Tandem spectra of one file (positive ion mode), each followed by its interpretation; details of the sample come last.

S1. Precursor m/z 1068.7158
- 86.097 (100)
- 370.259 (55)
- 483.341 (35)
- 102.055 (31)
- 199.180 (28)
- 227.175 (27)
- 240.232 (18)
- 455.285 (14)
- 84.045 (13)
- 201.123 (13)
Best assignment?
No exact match. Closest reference: Surfactin D, CC(C)CCCCCCCCCCC1CC(=O)NC(CCC(=O)O)C(=O)NC(CC(C)C)C(=O)NC(CC(C)C)C(=O)NC(C(C)C)C(=O)NC(CC(=O)O)C(=O)NC(CC(C)C)C(=O)NC(CC(C)C)C(=O)O1 ([M+H]+ 1050.7061), shifted by +18.0106 (+H2O). Ion formula C54H98N7O14+. The formula is firmer than the structure. RT = 365 s.
Peak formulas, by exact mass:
- 84.045 C4H6NO+
- 86.097 C5H12N+
- 102.055 C4H8NO2+
- 199.180 C11H23N2O+
- 201.123 C9H17N2O3+
- 227.175 C12H23N2O2+
- 240.232 C15H30NO+
- 370.259 C20H36NO5+

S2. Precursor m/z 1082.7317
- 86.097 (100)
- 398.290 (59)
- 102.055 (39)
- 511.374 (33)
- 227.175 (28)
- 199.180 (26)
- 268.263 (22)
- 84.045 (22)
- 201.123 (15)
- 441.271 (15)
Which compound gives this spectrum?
The ion is C55H100N7O14+. Another ion of the same compound would help confirm this. Estimated probability 0.91. RT = 372 s.
Peak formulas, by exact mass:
- 84.045 C4H6NO+
- 86.097 C5H12N+
- 102.055 C4H8NO2+
- 199.180 C11H23N2O+
- 201.123 C9H17N2O3+
- 227.175 C12H23N2O2+
- 268.263 C17H34NO+
- 398.290 C20H38N4O4+•

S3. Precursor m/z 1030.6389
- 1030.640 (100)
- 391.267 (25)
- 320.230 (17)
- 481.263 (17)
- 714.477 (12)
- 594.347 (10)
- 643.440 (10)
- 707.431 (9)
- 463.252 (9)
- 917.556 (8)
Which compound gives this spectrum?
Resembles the [M+Na]+ spectrum of Surfactin B (CC(C)CCCCCCCCC1CC(=O)NC(CCC(=O)O)C(=O)NC(CC(C)C)C(=O)NC(CC(C)C)C(=O)NC(C(C)C)C(=O)NC(CC(=O)O)C(=O)NC(CC(C)C)C(=O)NC(CC(C)C)C(=O)O1, m/z 1044.6567); the precursor differs by -CH2. Formula C51H89N7O13, [M+Na]+. Most simply one CH2 fewer (demethylated form or lower homolog), position undetermined. RT = 366 s.
Peak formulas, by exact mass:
- 391.267 C16H35N6O5+
- 917.556 C45H78N6NaO12+
- 1030.640 C51H89N7NaO13+ precursor

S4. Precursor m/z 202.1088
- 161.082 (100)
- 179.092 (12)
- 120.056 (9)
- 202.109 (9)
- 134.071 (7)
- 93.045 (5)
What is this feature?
The ion is C10H12N5+. Estimated probability 1.00. RT = 483 s.
Peak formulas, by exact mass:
- 93.045 C5H5N2+
- 120.056 C6H6N3+ (loss of C4H6N2)
- 134.071 C7H8N3+ (loss of C3H4N2)
- 161.082 C8H9N4+ (loss of C2H3N)
- 202.109 C10H12N5+ precursor

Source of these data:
The study covers: Botrytis cinerea, Bacillus subtilis
Instrument: Q Exactive HF
Preparation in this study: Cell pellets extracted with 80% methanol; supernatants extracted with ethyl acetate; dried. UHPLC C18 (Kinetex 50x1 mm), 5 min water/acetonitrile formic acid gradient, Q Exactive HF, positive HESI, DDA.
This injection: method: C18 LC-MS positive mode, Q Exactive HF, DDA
Title: Botrytis-Bacillus - Interaction
Repository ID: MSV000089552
